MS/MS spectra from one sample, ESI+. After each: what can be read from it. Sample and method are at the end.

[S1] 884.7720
537.487 [3.0][C34H65O4+] 563.503 [18.6][C36H67O4+] 575.502 [2.7][C37H67O4+] 580.828 [8.3] 581.834 [4.8] 585.485 [4.9][C38H65O4+] 587.506 [3.2][C38H67O4+] 589.519 [4.3][C38H69O4+] 591.535 [2.3][C38H71O4+] 597.488 [3.2][C39H65O4+] 599.502 [5.0][C39H67O4+] 611.503 [3.4][C40H67O4+] 612.885 [5.0] 613.892 [2.4] 625.520 [5.6][C41H69O4+] 867.743 [8.1][C56H99O6+ (NH3 lost)] 877.723 [8.1] 884.771 [100.0][C56H102NO6+ precursor]
triacylglycerol; TG 53:5; C56H98O6; [M+NH4]+. Elutes at 612 s.

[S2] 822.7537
521.456 [1.6][C33H61O4+] 523.472 [25.4][C33H63O4+] 535.470 [5.6][C34H63O4+] 537.487 [3.3][C34H65O4+] 549.487 [34.5][C35H65O4+] 551.503 [12.8][C35H67O4+] 563.503 [22.8][C36H67O4+] 565.517 [1.7][C36H69O4+] 577.519 [22.5][C37H69O4+] 579.531 [2.3][C37H71O4+] 591.532 [2.8][C38H71O4+] 593.551 [3.1][C38H73O4+] 822.754 [100.0][C51H100NO6+ precursor]
triacylglycerol; TG 48:1; C51H96O6; [M+NH4]+. Only the total of carbons and double bonds is known. Elutes at 615 s.

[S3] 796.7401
495.441 [8.9][C31H59O4+] 523.472 [85.2][C33H63O4+] 537.488 [16.3][C34H65O4+] 551.504 [43.2][C35H67O4+] 579.533 [5.9][C37H71O4+] 796.738 [100.0][C49H98NO6+ precursor]
Level 3: TG 46:0 | C49H94O6 | [M+NH4]+. Elutes at 617 s.

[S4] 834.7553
533.455 [2.1][C34H61O4+] 535.472 [9.0][C34H63O4+] 537.487 [11.3][C34H65O4+] 547.472 [4.9][C35H63O4+] 549.488 [5.6][C35H65O4+] 561.487 [15.4][C36H65O4+] 563.503 [8.1][C36H67O4+] 565.518 [2.3][C36H69O4+] 575.503 [10.3][C37H67O4+] 577.519 [41.7][C37H69O4+] 591.533 [9.2][C38H71O4+] 605.550 [9.2][C39H73O4+] 834.755 [100.0][C52H100NO6+ precursor]
[M+NH4]+ of TG 49:2, C52H96O6 (rule-based lipid annotation). Elutes at 617 s.

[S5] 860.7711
263.236 [1.0][C18H31O+] 339.288 [0.9][C21H39O3+] 559.472 [1.5][C36H63O4+] 561.488 [17.4][C36H65O4+] 563.504 [20.2][C36H67O4+] 565.519 [5.1][C36H69O4+] 573.488 [7.9][C37H65O4+] 575.504 [12.0][C37H67O4+] 577.519 [2.2][C37H69O4+] 587.504 [10.5][C38H67O4+] 589.521 [6.5][C38H69O4+] 591.536 [1.6][C38H71O4+] 601.519 [11.1][C39H69O4+] 603.535 [21.9][C39H71O4+] 825.739 [0.9][C54H97O5+ (H2O + NH3 lost)] 843.744 [4.7][C54H99O6+ (NH3 lost)] 860.771 [100.0][C54H102NO6+ precursor]
Lipid: TG 51:3 (C54H98O6, [M+NH4]+). Elutes at 617 s.

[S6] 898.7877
261.222 [1.5][C18H29O+] 287.237 [1.4][C20H31O+] 313.273 [1.4][C19H37O3+] 337.274 [0.9][C21H37O3+] 339.290 [2.9][C21H39O3+] 551.502 [3.6][C35H67O4+] 575.505 [3.3][C37H67O4+] 577.519 [16.0][C37H69O4+] 597.488 [4.3][C39H65O4+] 599.504 [23.1][C39H67O4+] 601.519 [18.2][C39H69O4+] 603.535 [15.7][C39H71O4+] 605.550 [1.3][C39H73O4+] 625.519 [9.0][C41H69O4+] 863.752 [1.8][C57H99O5+ (H2O + NH3 lost)] 881.760 [12.7][C57H101O6+ (NH3 lost)] 898.787 [100.0][C57H104NO6+ precursor]
triacylglycerol; TG 54:5; C57H100O6; [M+NH4]+. Elutes at 618 s.

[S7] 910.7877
327.288 [1.4][C20H39O3+] 563.502 [1.9][C36H67O4+] 565.518 [6.0][C36H69O4+] 587.504 [1.3][C38H67O4+] 589.519 [10.7][C38H69O4+] 591.535 [12.9][C38H71O4+] 601.519 [1.4][C39H69O4+] 606.845 [1.2] 609.492 [1.2][C40H65O4+] 611.506 [4.5][C40H67O4+] 613.516 [2.3][C40H69O4+] 623.504 [5.1][C41H67O4+] 625.519 [5.4][C41H69O4+] 637.524 [2.1][C42H69O4+] 653.550 [1.1][C43H73O4+] 893.757 [5.6][C58H101O6+ (NH3 lost)] 903.742 [9.4] 910.786 [100.0][C58H104NO6+ precursor]
triacylglycerol; TG 55:6; C58H100O6; [M+NH4]+. Elutes at 618 s.

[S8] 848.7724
549.487 [47.5][C35H65O4+] 551.503 [26.8][C35H67O4+] 575.503 [71.5][C37H67O4+] 577.519 [41.1][C37H69O4+] 603.535 [11.3][C39H71O4+] 848.770 [100.0][C53H102NO6+ precursor]
Level 3: TG 50:2 | C53H98O6 | [M+NH4]+. Elutes at 619 s.

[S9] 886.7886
261.220 [1.1][C18H29O+] 339.288 [1.1][C21H39O3+] 563.503 [1.9][C36H67O4+] 565.517 [1.1][C36H69O4+] 573.482 [0.8] 577.519 [3.5][C37H69O4+] 587.504 [15.3][C38H67O4+] 589.518 [16.5][C38H69O4+] 591.534 [11.1][C38H71O4+] 599.504 [13.3][C39H67O4+] 601.518 [11.6][C39H69O4+] 603.534 [2.4][C39H71O4+] 613.517 [1.7][C40H69O4+] 851.744 [1.2][C56H99O5+ (H2O + NH3 lost)] 865.732 [1.8] 868.842 [0.8] 869.758 [7.9][C56H101O6+ (NH3 lost)] 886.785 [100.0][C56H104NO6+ precursor]
Level 3: TG 53:4 | C56H100O6 | [M+NH4]+. Elutes at 620 s.

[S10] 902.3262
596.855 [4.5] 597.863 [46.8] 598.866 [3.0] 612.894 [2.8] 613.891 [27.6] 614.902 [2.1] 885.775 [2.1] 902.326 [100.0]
Not annotated. Elutes at 620 s.

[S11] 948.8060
203.179 [0.7][C15H23+] 269.225 [0.7][C20H29+] 287.236 [0.7][C20H31O+] 311.236 [0.8][C22H31O+] 339.288 [1.2][C21H39O3+] 341.305 [1.6][C21H41O3+] 601.519 [1.2][C39H69O4+] 603.534 [12.6][C39H71O4+] 625.519 [3.6][C41H69O4+] 627.534 [10.2][C41H71O4+] 629.547 [0.7][C41H73O4+] 647.503 [2.7][C43H67O4+] 649.518 [4.4][C43H69O4+] 651.536 [2.1][C43H71O4+] 907.759 [0.8] 930.881 [0.6] 931.775 [4.7][C61H103O6+ (NH3 lost)] 948.802 [100.0][C61H106NO6+ precursor]
triacylglycerol; TG 58:8; C61H102O6; [M+NH4]+. Elutes at 621 s.

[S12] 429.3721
135.082 [1.8][C9H11O+] 147.070 [1.5] 149.095 [3.6][C10H13O+] 163.112 [6.9][C11H15O+] 165.091 [33.8][C10H13O2+] 173.130 [2.1] 175.110 [1.5] 177.090 [4.7][C11H13O2+] 191.106 [3.4][C12H15O2+] 205.119 [2.6] 233.155 [3.2][C15H21O2+] 289.222 [3.5] 317.248 [2.5][C21H33O2+] 331.264 [1.5][C22H35O2+ (C7H14 lost)] 341.023 [3.1] 359.287 [1.6] 369.349 [1.6][C27H45+ (C2H4O2 lost)] 429.372 [100.0][C29H49O2+ precursor]
Ion formula C29H49O2+; adduct and structure open. Likely class: Prenol lipids. Estimated probability 0.98. Elutes at 621 s.
Candidates for C29H48O2 [M+H]+, with the chance of each: Cc1c(C)c2c(c(C)c1O)CCC(C)(C=CCC(C)CCCC(C)CCCC(C)C)O2 (26%); none of these (74%)

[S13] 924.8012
269.226 [1.3][C20H29+] 287.237 [2.3][C20H31O+] 339.290 [2.4][C21H39O3+] 341.304 [1.7][C21H41O3+] 577.518 [4.9][C37H69O4+] 601.518 [2.2][C39H69O4+] 603.535 [25.5][C39H71O4+] 605.551 [11.4][C39H73O4+] 614.895 [1.5] 623.504 [6.9][C41H67O4+] 625.518 [14.0][C41H69O4+] 627.534 [3.8][C41H71O4+] 635.873 [2.1] 636.874 [1.6] 651.534 [2.6][C43H71O4+] 907.775 [8.8][C59H103O6+ (NH3 lost)] 922.337 [1.6] 924.804 [100.0][C59H106NO6+ precursor]
[M+NH4]+ of TG 56:6, C59H102O6 (rule-based lipid annotation). Elutes at 625 s.

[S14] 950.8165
295.245 [0.6] 313.253 [1.8][C22H33O+] 339.289 [1.1][C21H39O3+] 577.510 [0.7] 601.521 [0.8][C39H69O4+] 603.534 [12.1][C39H71O4+] 605.549 [0.8][C39H73O4+] 627.533 [0.9][C41H71O4+] 629.547 [1.3][C41H73O4+] 631.563 [0.7][C41H75O4+] 649.517 [4.8][C43H69O4+] 651.534 [11.6][C43H71O4+] 653.548 [5.1][C43H73O4+] 892.738 [0.5][C57H98NO6+ (C4H10 lost)] 933.790 [8.9][C61H105O6+ (NH3 lost)] 941.758 [0.6] 950.818 [100.0][C61H108NO6+ precursor]
triacylglycerol; TG 58:7; C61H104O6; [M+NH4]+. Elutes at 626 s.

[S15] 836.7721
535.472 [4.9][C34H63O4+] 537.487 [38.1][C34H65O4+] 549.486 [10.3][C35H65O4+] 551.503 [8.7][C35H67O4+] 563.503 [51.7][C36H67O4+] 565.518 [9.9][C36H69O4+] 577.519 [36.1][C37H69O4+] 591.536 [3.6][C38H71O4+] 836.771 [100.0][C52H102NO6+ precursor]
[M+NH4]+ of TG 49:1, C52H98O6 (rule-based lipid annotation). Elutes at 626 s.

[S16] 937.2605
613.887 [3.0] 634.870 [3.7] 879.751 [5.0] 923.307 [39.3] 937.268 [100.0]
Unknown. Elutes at 628 s.

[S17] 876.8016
575.505 [27.8][C37H67O4+] 577.520 [100.0][C37H69O4+] 579.536 [20.7][C37H71O4+] 603.536 [76.5][C39H71O4+] 605.551 [7.7][C39H73O4+] 859.778 [5.8][C55H103O6+ (NH3 lost)] 876.803 [65.1][C55H106NO6+ precursor]
[M+NH4]+ of TG 52:2, C55H102O6 (rule-based lipid annotation). Elutes at 635 s.

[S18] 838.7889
537.490 [38.3][C34H65O4+] 551.505 [26.8][C35H67O4+] 565.521 [63.2][C36H69O4+] 579.537 [34.7][C37H71O4+] 838.789 [100.0][C52H104NO6+ precursor]
[M+NH4]+ of TG 49:0, C52H100O6 (rule-based lipid annotation). Elutes at 639 s.

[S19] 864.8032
563.504 [24.7][C36H67O4+] 565.520 [59.9][C36H69O4+] 577.520 [55.0][C37H69O4+] 579.535 [6.1][C37H71O4+] 591.535 [52.6][C38H71O4+] 605.550 [15.3][C39H73O4+] 864.801 [100.0][C54H106NO6+ precursor]
[M+NH4]+ of TG 51:1, C54H102O6 (rule-based lipid annotation). Elutes at 639 s.

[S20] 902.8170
601.520 [44.1][C39H69O4+] 603.536 [90.9][C39H71O4+] 605.551 [37.0][C39H73O4+] 885.792 [8.1][C57H105O6+ (NH3 lost)] 902.819 [100.0][C57H108NO6+ precursor]
triacylglycerol; TG 54:3; C57H104O6; [M+NH4]+. Only the total of carbons and double bonds is known. Elutes at 640 s.

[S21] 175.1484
55.056 [2.6] 67.055 [2.6][C5H7+] 77.039 [4.6][C6H5+ (C7H14 lost)] 79.055 [5.4][C6H7+ (C7H12 lost)] 81.070 [7.6][C6H9+ (C7H10 lost)] 91.055 [11.4][C7H7+ (C6H12 lost)] 93.070 [5.7][C7H9+ (C6H10 lost)] 95.086 [4.9][C7H11+ (C6H8 lost)] 105.070 [18.5][C8H9+ (C5H10 lost)] 107.086 [2.2][C8H11+ (C5H8 lost)] 115.054 [4.2] 117.070 [4.4][C9H9+ (C4H10 lost)] 119.086 [33.6][C9H11+ (C4H8 lost)] 131.085 [5.6][C10H11+ (C3H8 lost)] 133.101 [23.7][C10H13+ (C3H6 lost)] 145.101 [3.6][C11H13+ (C2H6 lost)] 147.117 [9.4][C11H15+ (C2H4 lost)] 175.148 [100.0][C13H19+ precursor]
Ion formula C13H19+; adduct and structure open. Estimated probability 1.00. Elutes at 641 s.

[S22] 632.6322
252.268 [3.2][C17H34N+] 264.268 [37.9][C18H34N+] 278.285 [1.9][C19H36N+] 282.279 [5.3][C18H36NO+] 602.624 [2.5][C41H80NO+ (CH2O lost)] 614.624 [6.1][C42H80NO+ (H2O lost)] 632.633 [100.0][C42H82NO2+ precursor]
Level 3: Cer 18:1;O2/24:0 | C42H83NO3 | [M+H-H2O]+. Elutes at 642 s.

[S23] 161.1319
55.058 [2.8] 67.058 [3.4] 77.040 [9.2][C6H5+ (C6H12 lost)] 78.047 [2.1] 79.056 [10.1] 81.072 [8.7] 91.055 [22.3][C7H7+ (C5H10 lost)] 93.070 [3.4][C7H9+ (C5H8 lost)] 95.087 [4.6][C7H11+ (C5H6 lost)] 103.055 [4.3][C8H7+ (C4H10 lost)] 105.071 [22.1][C8H9+ (C4H8 lost)] 115.054 [6.5] 117.070 [8.1][C9H9+ (C3H8 lost)] 119.086 [33.0][C9H11+ (C3H6 lost)] 128.061 [2.6] 131.085 [5.6][C10H11+ (C2H6 lost)] 133.101 [17.8][C10H13+ (C2H4 lost)] 161.132 [100.0][C12H17+ precursor]
Ion formula C12H17+; adduct and structure open. Estimated probability 0.99. Elutes at 644 s.

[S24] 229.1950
79.055 [3.5][C6H7+] 81.070 [3.3][C6H9+] 91.056 [4.8][C7H7+] 95.087 [5.4] 105.070 [6.1][C8H9+] 117.071 [5.1][C9H9+] 119.085 [8.1][C9H11+] 121.101 [5.7][C9H13+] 131.085 [4.2][C10H11+ (C7H14 lost)] 133.100 [11.4][C10H13+ (C7H12 lost)] 135.117 [7.3][C10H15+ (C7H10 lost)] 145.100 [5.6][C11H13+ (C6H12 lost)] 147.117 [13.5][C11H15+ (C6H10 lost)] 159.116 [7.5][C12H15+ (C5H10 lost)] 170.965 [4.7] 173.131 [9.1][C13H17+ (C4H8 lost)] 201.164 [4.6][C15H21+ (C2H4 lost)] 229.195 [100.0][C17H25+ precursor]
Ion formula C17H25+; adduct and structure open. Estimated probability 0.98. Elutes at 644 s.

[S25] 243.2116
79.055 [2.9][C6H7+] 81.071 [4.3][C6H9+] 91.055 [4.5][C7H7+] 93.070 [3.2][C7H9+] 95.086 [3.2][C7H11+] 105.070 [6.2][C8H9+] 119.086 [6.8][C9H11+] 121.101 [4.1][C9H13+] 133.101 [6.8][C10H13+] 135.116 [9.0][C10H15+] 145.101 [3.8][C11H13+ (C7H14 lost)] 147.117 [13.6][C11H15+ (C7H12 lost)] 149.133 [5.1][C11H17+ (C7H10 lost)] 159.119 [2.9] 161.133 [13.3][C12H17+ (C6H10 lost)] 173.132 [4.8][C13H17+ (C5H10 lost)] 187.147 [6.9][C14H19+ (C4H8 lost)] 243.210 [100.0][C18H27+ precursor]
Ion formula C18H27+; adduct and structure open. Estimated probability 1.00. Elutes at 644 s.

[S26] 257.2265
81.071 [4.2][C6H9+] 93.071 [3.8][C7H9+] 95.087 [6.0][C7H11+] 105.070 [5.0][C8H9+] 109.100 [4.6][C8H13+] 119.086 [7.9][C9H11+] 121.102 [4.7][C9H13+] 131.085 [3.5][C10H11+] 133.101 [4.8][C10H13+] 135.117 [10.5][C10H15+] 147.116 [15.9][C11H15+] 149.133 [6.9][C11H17+] 161.132 [15.4][C12H17+ (C7H12 lost)] 173.131 [6.3] 175.148 [14.1][C13H19+ (C6H10 lost)] 201.164 [8.9][C15H21+ (C4H8 lost)] 229.196 [3.3][C17H25+ (C2H4 lost)] 257.227 [100.0][C19H29+ precursor]
Ion formula C19H29+; adduct and structure open. Likely class: Steroids and steroid derivatives. Estimated probability 1.00. Elutes at 644 s.
Candidates, with the chance of each: Androstane-3,17-diol, CC12CCC3C(CCC4CC(O)CCC43C)C1CCC2O as [M+H-2H2O]+ (17%); CC12CCCC1C1CC=C3CC(O)CCC3(C)C1CC2 as [M+H-H2O]+ (9%); CC12CCCC=C1CCC1C2CCC2(C)C(O)CCC12 as [M+H-H2O]+ (9%); none of these (65%)

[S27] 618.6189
250.253 [5.6][C17H32N+] 252.269 [4.1][C17H34N+] 264.269 [44.5][C18H34N+] 282.279 [6.7][C18H36NO+] 588.606 [2.0][C40H78NO+ (CH2O lost)] 600.608 [7.2][C41H78NO+ (H2O lost)] 618.618 [100.0][C41H80NO2+ precursor]
Lipid: Cer 18:1;O2/23:0 (C41H81NO3, [M+H-H2O]+). Elutes at 647 s.

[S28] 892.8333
563.503 [2.8][C36H67O4+] 577.518 [11.8][C37H69O4+] 591.534 [21.5][C38H71O4+] 593.549 [23.9][C38H73O4+] 605.550 [19.3][C39H73O4+] 607.565 [4.1][C39H75O4+] 619.566 [9.2][C40H75O4+] 635.597 [2.2][C41H79O4+] 873.782 [1.2] 892.832 [100.0][C56H110NO6+ precursor]
triacylglycerol; TG 53:1; C56H106O6; [M+NH4]+. Elutes at 648 s.

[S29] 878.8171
577.518 [84.7][C37H69O4+] 579.534 [77.4][C37H71O4+] 605.550 [64.5][C39H73O4+] 607.564 [3.4][C39H75O4+] 878.816 [100.0][C55H108NO6+ precursor]
triacylglycerol; TG 52:1; C55H104O6; [M+NH4]+. Only the total of carbons and double bonds is known. Elutes at 650 s.

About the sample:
Sample metadata: run type: pooled QC
Study: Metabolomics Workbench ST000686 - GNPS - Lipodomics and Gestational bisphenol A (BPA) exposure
